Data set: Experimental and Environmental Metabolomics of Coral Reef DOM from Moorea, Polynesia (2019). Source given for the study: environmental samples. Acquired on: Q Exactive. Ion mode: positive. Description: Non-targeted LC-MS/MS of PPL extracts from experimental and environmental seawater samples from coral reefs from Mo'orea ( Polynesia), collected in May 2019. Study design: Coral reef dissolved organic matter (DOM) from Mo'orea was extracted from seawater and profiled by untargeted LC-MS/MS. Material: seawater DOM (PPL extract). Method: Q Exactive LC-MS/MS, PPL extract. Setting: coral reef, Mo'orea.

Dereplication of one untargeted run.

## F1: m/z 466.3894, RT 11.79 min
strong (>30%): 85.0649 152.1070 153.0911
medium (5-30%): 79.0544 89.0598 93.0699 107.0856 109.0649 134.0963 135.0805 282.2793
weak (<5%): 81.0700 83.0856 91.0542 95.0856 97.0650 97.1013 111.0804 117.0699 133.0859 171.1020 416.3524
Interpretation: Composition C28H52NO4+; not identified further.
Assigned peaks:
m/z 79.0544 C6H7+
m/z 81.0700 C6H9+
m/z 85.0649 C5H9O+
m/z 93.0699 C7H9+
m/z 107.0856 C8H11+
m/z 109.0649 C7H9O+
m/z 111.0804 C7H11O+
m/z 117.0699 C9H9+
m/z 134.0963 C9H12N+
m/z 135.0805 C9H11O+
m/z 152.1070 C9H14NO+
m/z 153.0911 C9H13O2+
m/z 282.2793 C18H36NO+
m/z 416.3524 C27H46NO2+

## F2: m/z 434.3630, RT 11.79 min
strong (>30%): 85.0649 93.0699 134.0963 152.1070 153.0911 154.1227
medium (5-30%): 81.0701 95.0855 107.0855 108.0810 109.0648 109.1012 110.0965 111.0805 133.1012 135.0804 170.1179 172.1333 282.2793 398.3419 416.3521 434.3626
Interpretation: Likely formula C27H47NO3 ([M+H]+, ion C27H48NO3+).
Assigned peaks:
m/z 81.0701 C6H9+
m/z 85.0649 C5H9O+
m/z 93.0699 C7H9+
m/z 95.0855 C7H11+
m/z 107.0855 C8H11+
m/z 108.0810 C7H10N+
m/z 109.0648 C7H9O+
m/z 109.1012 C8H13+
m/z 110.0965 C7H12N+
m/z 111.0805 C7H11O+
m/z 133.1012 C10H13+
m/z 134.0963 C9H12N+
m/z 135.0804 C9H11O+
m/z 152.1070 C9H14NO+
m/z 153.0911 C9H13O2+
m/z 154.1227 C9H16NO+
m/z 170.1179 C9H16NO2+
m/z 172.1333 C9H18NO2+
m/z 282.2793 C18H36NO+
m/z 398.3419 C27H44NO+
m/z 416.3521 C27H46NO2+
m/z 434.3626 C27H48NO3+ precursor

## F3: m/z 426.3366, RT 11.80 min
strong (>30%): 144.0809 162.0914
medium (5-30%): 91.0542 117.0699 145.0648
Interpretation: Composition C28H44NO2+; not identified further.
Assigned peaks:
m/z 91.0542 C7H7+
m/z 117.0699 C9H9+
m/z 144.0809 C10H10N+
m/z 145.0648 C10H9O+
m/z 162.0914 C10H12NO+

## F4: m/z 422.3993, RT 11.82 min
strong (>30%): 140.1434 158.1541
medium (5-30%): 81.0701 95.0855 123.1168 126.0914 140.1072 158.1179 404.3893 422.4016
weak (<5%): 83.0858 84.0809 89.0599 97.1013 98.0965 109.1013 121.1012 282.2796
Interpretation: Composition C27H52NO2+; not identified further.
Assigned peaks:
m/z 81.0701 C6H9+
m/z 95.0855 C7H11+
m/z 123.1168 C9H15+
m/z 126.0914 C7H12NO+
m/z 140.1072 C8H14NO+
m/z 140.1434 C9H18N+
m/z 158.1179 C8H16NO2+
m/z 158.1541 C9H20NO+
m/z 404.3893 C27H50NO+
m/z 422.4016 C27H52NO2+ precursor

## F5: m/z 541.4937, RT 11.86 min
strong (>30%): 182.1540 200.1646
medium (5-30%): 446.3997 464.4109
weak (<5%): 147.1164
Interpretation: Best ion formula, uncertain: C32H65N2O4+. Class: Fatty Acyls.
Assigned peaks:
m/z 182.1540 C11H20NO+
m/z 200.1646 C11H22NO2+
m/z 446.3997 C29H52NO2+
m/z 464.4109 C29H54NO3+

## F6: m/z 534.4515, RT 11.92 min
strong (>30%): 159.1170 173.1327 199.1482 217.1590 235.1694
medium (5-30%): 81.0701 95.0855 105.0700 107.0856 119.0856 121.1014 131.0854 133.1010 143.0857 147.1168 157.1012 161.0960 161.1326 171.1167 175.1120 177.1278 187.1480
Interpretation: Composition C33H60NO4+; not identified further.
Assigned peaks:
m/z 81.0701 C6H9+
m/z 95.0855 C7H11+
m/z 105.0700 C8H9+
m/z 107.0856 C8H11+
m/z 119.0856 C9H11+
m/z 121.1014 C9H13+
m/z 131.0854 C10H11+
m/z 133.1010 C10H13+
m/z 143.0857 C11H11+
m/z 147.1168 C11H15+
m/z 157.1012 C12H13+
m/z 159.1170 C12H15+
m/z 161.0960 C11H13O+
m/z 161.1326 C12H17+
m/z 171.1167 C13H15+
m/z 173.1327 C13H17+
m/z 175.1120 C12H15O+
m/z 177.1278 C12H17O+
m/z 187.1480 C14H19+
m/z 199.1482 C15H19+
m/z 217.1590 C15H21O+
m/z 235.1694 C15H23O2+

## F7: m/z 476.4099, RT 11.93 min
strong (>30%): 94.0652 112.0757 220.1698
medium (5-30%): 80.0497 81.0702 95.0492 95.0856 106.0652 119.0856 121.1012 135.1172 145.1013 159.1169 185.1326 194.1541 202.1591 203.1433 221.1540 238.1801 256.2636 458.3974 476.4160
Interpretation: Composition C30H54NO3+; not identified further.
Assigned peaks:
m/z 80.0497 C5H6N+
m/z 81.0702 C6H9+
m/z 94.0652 C6H8N+
m/z 95.0492 C6H7O+
m/z 95.0856 C7H11+
m/z 106.0652 C7H8N+
m/z 112.0757 C6H10NO+
m/z 119.0856 C9H11+
m/z 121.1012 C9H13+
m/z 135.1172 C10H15+
m/z 145.1013 C11H13+
m/z 159.1169 C12H15+
m/z 185.1326 C14H17+
m/z 194.1541 C12H20NO+
m/z 202.1591 C14H20N+
m/z 203.1433 C14H19O+
m/z 220.1698 C14H22NO+
m/z 221.1540 C14H21O2+
m/z 238.1801 C14H24NO2+
m/z 256.2636 C16H34NO+

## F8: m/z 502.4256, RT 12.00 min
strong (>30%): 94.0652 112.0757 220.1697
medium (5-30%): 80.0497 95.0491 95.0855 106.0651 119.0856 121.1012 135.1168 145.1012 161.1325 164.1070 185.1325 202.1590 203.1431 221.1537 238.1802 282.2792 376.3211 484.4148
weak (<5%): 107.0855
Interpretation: Composition C32H56NO3+; not identified further.
Assigned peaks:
m/z 80.0497 C5H6N+
m/z 94.0652 C6H8N+
m/z 95.0491 C6H7O+
m/z 95.0855 C7H11+
m/z 106.0651 C7H8N+
m/z 107.0855 C8H11+
m/z 112.0757 C6H10NO+
m/z 119.0856 C9H11+
m/z 121.1012 C9H13+
m/z 135.1168 C10H15+
m/z 145.1012 C11H13+
m/z 161.1325 C12H17+
m/z 164.1070 C10H14NO+
m/z 185.1325 C14H17+
m/z 202.1590 C14H20N+
m/z 203.1431 C14H19O+
m/z 220.1697 C14H22NO+
m/z 221.1537 C14H21O2+
m/z 238.1802 C14H24NO2+
m/z 282.2792 C18H36NO+
m/z 376.3211 C24H42NO2+
m/z 484.4148 C32H54NO2+

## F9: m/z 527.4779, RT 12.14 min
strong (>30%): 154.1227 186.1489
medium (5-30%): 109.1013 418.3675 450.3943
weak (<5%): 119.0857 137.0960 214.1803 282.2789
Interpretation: Best ion formula, uncertain: C31H63N2O4+.
Assigned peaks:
m/z 109.1013 C8H13+
m/z 137.0960 C9H13O+
m/z 154.1227 C9H16NO+
m/z 186.1489 C10H20NO2+
m/z 450.3943 C28H52NO3+

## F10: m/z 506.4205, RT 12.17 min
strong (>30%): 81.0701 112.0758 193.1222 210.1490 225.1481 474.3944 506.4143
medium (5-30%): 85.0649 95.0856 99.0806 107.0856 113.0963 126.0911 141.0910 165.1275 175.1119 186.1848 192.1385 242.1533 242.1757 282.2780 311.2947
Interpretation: Best ion formula, uncertain: C31H56NO4+.
Assigned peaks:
m/z 81.0701 C6H9+
m/z 85.0649 C5H9O+
m/z 95.0856 C7H11+
m/z 99.0806 C6H11O+
m/z 107.0856 C8H11+
m/z 112.0758 C6H10NO+
m/z 113.0963 C7H13O+
m/z 126.0911 C7H12NO+
m/z 141.0910 C8H13O2+
m/z 165.1275 C11H17O+
m/z 175.1119 C12H15O+
m/z 186.1848 C11H24NO+
m/z 192.1385 C12H18NO+
m/z 193.1222 C12H17O2+
m/z 210.1490 C12H20NO2+
m/z 225.1481 C13H21O3+
m/z 242.1533 C16H20NO+
m/z 242.1757 C13H24NO3+
m/z 311.2947 C20H39O2+
m/z 474.3944 C30H52NO3+

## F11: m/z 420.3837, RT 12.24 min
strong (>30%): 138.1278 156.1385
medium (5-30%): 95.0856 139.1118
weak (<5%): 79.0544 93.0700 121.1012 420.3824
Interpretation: Composition C27H50NO2+; not identified further.
Assigned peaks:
m/z 95.0856 C7H11+
m/z 138.1278 C9H16N+
m/z 139.1118 C9H15O+
m/z 156.1385 C9H18NO+
m/z 420.3824 C27H50NO2+ precursor

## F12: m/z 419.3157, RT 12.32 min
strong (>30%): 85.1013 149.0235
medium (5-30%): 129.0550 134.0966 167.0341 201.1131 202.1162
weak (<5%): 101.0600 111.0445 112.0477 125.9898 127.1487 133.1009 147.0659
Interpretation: Composition C26H43O4+; not identified further. Class: Benzene and substituted derivatives.
Assigned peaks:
m/z 85.1013 C6H13+
m/z 111.0445 C6H7O2+
m/z 129.0550 C6H9O3+
m/z 149.0235 C8H5O3+
m/z 167.0341 C8H7O4+
m/z 201.1131 C10H17O4+

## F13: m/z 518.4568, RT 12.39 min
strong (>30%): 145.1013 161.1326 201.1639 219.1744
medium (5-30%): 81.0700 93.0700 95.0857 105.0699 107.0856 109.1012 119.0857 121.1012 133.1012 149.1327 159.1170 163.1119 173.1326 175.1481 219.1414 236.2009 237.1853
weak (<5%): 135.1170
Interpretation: Best ion formula, uncertain: C33H60NO3+.
Assigned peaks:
m/z 81.0700 C6H9+
m/z 93.0700 C7H9+
m/z 95.0857 C7H11+
m/z 105.0699 C8H9+
m/z 107.0856 C8H11+
m/z 109.1012 C8H13+
m/z 119.0857 C9H11+
m/z 121.1012 C9H13+
m/z 133.1012 C10H13+
m/z 135.1170 C10H15+
m/z 145.1013 C11H13+
m/z 149.1327 C11H17+
m/z 159.1170 C12H15+
m/z 161.1326 C12H17+
m/z 163.1119 C11H15O+
m/z 173.1326 C13H17+
m/z 175.1481 C13H19+
m/z 201.1639 C15H21+
m/z 219.1744 C15H23O+
m/z 236.2009 C15H26NO+
m/z 237.1853 C15H25O2+

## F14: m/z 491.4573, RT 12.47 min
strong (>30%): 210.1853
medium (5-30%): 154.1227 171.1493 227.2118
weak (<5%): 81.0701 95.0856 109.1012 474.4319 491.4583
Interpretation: Composition C31H59N2O2+; not identified further.
Assigned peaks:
m/z 154.1227 C9H16NO+
m/z 171.1493 C9H19N2O+
m/z 210.1853 C13H24NO+
m/z 227.2118 C13H27N2O+
m/z 491.4583 C31H59N2O2+ precursor

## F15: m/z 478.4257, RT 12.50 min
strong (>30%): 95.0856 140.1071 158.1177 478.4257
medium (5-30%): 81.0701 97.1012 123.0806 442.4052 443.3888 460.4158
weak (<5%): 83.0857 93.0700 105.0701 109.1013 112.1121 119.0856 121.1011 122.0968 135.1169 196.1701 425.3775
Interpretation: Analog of FA 22:1 amide of gamma-aminobutyric acid; mass difference +54.0470, +C4H6. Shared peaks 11, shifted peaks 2. Formula C30H55NO3, [M+H]+. Treat the relationship as a lead only.
Assigned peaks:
m/z 81.0701 C6H9+
m/z 83.0857 C6H11+
m/z 93.0700 C7H9+
m/z 95.0856 C7H11+
m/z 97.1012 C7H13+
m/z 105.0701 C8H9+
m/z 109.1013 C8H13+
m/z 121.1011 C9H13+
m/z 135.1169 C10H15+
m/z 140.1071 C8H14NO+
m/z 158.1177 C8H16NO2+
m/z 478.4257 C30H56NO3+ precursor

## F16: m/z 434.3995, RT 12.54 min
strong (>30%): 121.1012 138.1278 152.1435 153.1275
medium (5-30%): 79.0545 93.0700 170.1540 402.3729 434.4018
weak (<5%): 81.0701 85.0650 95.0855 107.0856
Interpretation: Composition C28H52NO2+; not identified further.
Assigned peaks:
m/z 79.0545 C6H7+
m/z 93.0700 C7H9+
m/z 121.1012 C9H13+
m/z 138.1278 C9H16N+
m/z 152.1435 C10H18N+
m/z 153.1275 C10H17O+
m/z 170.1540 C10H20NO+
m/z 402.3729 C27H48NO+
m/z 434.4018 C28H52NO2+ precursor

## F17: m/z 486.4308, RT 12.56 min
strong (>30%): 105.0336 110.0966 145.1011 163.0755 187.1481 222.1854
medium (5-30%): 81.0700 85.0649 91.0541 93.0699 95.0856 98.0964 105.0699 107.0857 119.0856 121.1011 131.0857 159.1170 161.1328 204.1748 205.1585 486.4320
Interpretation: Composition C32H56NO2+; not identified further.
Assigned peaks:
m/z 81.0700 C6H9+
m/z 85.0649 C5H9O+
m/z 91.0541 C7H7+
m/z 93.0699 C7H9+
m/z 95.0856 C7H11+
m/z 98.0964 C6H12N+
m/z 105.0336 C7H5O+
m/z 105.0699 C8H9+
m/z 107.0857 C8H11+
m/z 110.0966 C7H12N+
m/z 119.0856 C9H11+
m/z 121.1011 C9H13+
m/z 131.0857 C10H11+
m/z 145.1011 C11H13+
m/z 159.1170 C12H15+
m/z 161.1328 C12H17+
m/z 163.0755 C10H11O2+
m/z 187.1481 C14H19+
m/z 204.1748 C14H22N+
m/z 205.1585 C14H21O+
m/z 222.1854 C14H24NO+
m/z 486.4320 C32H56NO2+ precursor

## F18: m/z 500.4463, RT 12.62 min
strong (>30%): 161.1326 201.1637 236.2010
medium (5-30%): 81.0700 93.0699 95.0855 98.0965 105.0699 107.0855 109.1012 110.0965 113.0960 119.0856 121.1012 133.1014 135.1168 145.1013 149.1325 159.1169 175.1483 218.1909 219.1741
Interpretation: Composition C33H58NO2+; not identified further.
Assigned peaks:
m/z 81.0700 C6H9+
m/z 93.0699 C7H9+
m/z 95.0855 C7H11+
m/z 98.0965 C6H12N+
m/z 105.0699 C8H9+
m/z 107.0855 C8H11+
m/z 109.1012 C8H13+
m/z 110.0965 C7H12N+
m/z 113.0960 C7H13O+
m/z 119.0856 C9H11+
m/z 121.1012 C9H13+
m/z 133.1014 C10H13+
m/z 135.1168 C10H15+
m/z 145.1013 C11H13+
m/z 149.1325 C11H17+
m/z 159.1169 C12H15+
m/z 161.1326 C12H17+
m/z 175.1483 C13H19+
m/z 201.1637 C15H21+
m/z 218.1909 C15H24N+
m/z 219.1741 C15H23O+
m/z 236.2010 C15H26NO+

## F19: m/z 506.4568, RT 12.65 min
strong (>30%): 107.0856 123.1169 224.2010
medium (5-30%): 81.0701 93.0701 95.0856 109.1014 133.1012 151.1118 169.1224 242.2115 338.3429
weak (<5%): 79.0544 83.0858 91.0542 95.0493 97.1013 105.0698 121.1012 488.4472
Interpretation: Composition C32H60NO3+; not identified further.
Assigned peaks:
m/z 81.0701 C6H9+
m/z 93.0701 C7H9+
m/z 95.0493 C6H7O+
m/z 95.0856 C7H11+
m/z 107.0856 C8H11+
m/z 109.1014 C8H13+
m/z 123.1169 C9H15+
m/z 133.1012 C10H13+
m/z 151.1118 C10H15O+
m/z 169.1224 C10H17O2+
m/z 224.2010 C14H26NO+
m/z 242.2115 C14H28NO2+
m/z 338.3429 C22H44NO+

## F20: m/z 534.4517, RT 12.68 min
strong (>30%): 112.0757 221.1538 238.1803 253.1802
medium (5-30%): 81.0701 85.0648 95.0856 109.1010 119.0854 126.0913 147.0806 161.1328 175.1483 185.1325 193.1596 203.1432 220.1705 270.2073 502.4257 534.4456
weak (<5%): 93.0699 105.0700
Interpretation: Composition C33H60NO4+; not identified further.
Assigned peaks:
m/z 81.0701 C6H9+
m/z 85.0648 C5H9O+
m/z 93.0699 C7H9+
m/z 95.0856 C7H11+
m/z 105.0700 C8H9+
m/z 109.1010 C8H13+
m/z 112.0757 C6H10NO+
m/z 119.0854 C9H11+
m/z 126.0913 C7H12NO+
m/z 147.0806 C10H11O+
m/z 161.1328 C12H17+
m/z 175.1483 C13H19+
m/z 185.1325 C14H17+
m/z 193.1596 C13H21O+
m/z 203.1432 C14H19O+
m/z 220.1705 C14H22NO+
m/z 221.1538 C14H21O2+
m/z 238.1803 C14H24NO2+
m/z 253.1802 C15H25O3+
m/z 270.2073 C15H28NO3+
m/z 502.4257 C32H56NO3+
m/z 534.4456 C33H60NO4+ precursor

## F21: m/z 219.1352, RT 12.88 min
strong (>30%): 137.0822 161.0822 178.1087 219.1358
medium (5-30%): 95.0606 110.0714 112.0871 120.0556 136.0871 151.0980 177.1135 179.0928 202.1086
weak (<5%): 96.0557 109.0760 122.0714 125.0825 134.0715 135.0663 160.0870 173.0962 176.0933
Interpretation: Composition C10H15N6+; not identified further.
Assigned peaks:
m/z 95.0606 C5H7N2+
m/z 109.0760 C6H9N2+
m/z 110.0714 C5H8N3+
m/z 112.0871 C5H10N3+
m/z 120.0556 C6H6N3+
m/z 125.0825 C5H9N4+
m/z 134.0715 C7H8N3+
m/z 136.0871 C7H10N3+
m/z 137.0822 C6H9N4+
m/z 151.0980 C7H11N4+
m/z 160.0870 C9H10N3+
m/z 161.0822 C8H9N4+
m/z 176.0933 C8H10N5+
m/z 178.1087 C8H12N5+
m/z 202.1086 C10H12N5+
m/z 219.1358 C10H15N6+ precursor

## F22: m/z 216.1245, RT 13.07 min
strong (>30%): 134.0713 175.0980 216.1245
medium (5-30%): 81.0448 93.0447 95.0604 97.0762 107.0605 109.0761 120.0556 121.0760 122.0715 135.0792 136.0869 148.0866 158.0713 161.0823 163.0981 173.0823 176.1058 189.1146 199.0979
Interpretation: Composition C11H14N5+; not identified further.
Assigned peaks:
m/z 81.0448 C4H5N2+
m/z 93.0447 C5H5N2+
m/z 95.0604 C5H7N2+
m/z 97.0762 C5H9N2+
m/z 107.0605 C6H7N2+
m/z 109.0761 C6H9N2+
m/z 120.0556 C6H6N3+
m/z 121.0760 C7H9N2+
m/z 122.0715 C6H8N3+
m/z 134.0713 C7H8N3+
m/z 135.0792 C7H9N3+•
m/z 136.0869 C7H10N3+
m/z 148.0866 C8H10N3+
m/z 158.0713 C9H8N3+
m/z 161.0823 C8H9N4+
m/z 163.0981 C8H11N4+
m/z 173.0823 C9H9N4+
m/z 175.0980 C9H11N4+
m/z 176.1058 C9H12N4+•
m/z 199.0979 C11H11N4+
m/z 216.1245 C11H14N5+ precursor
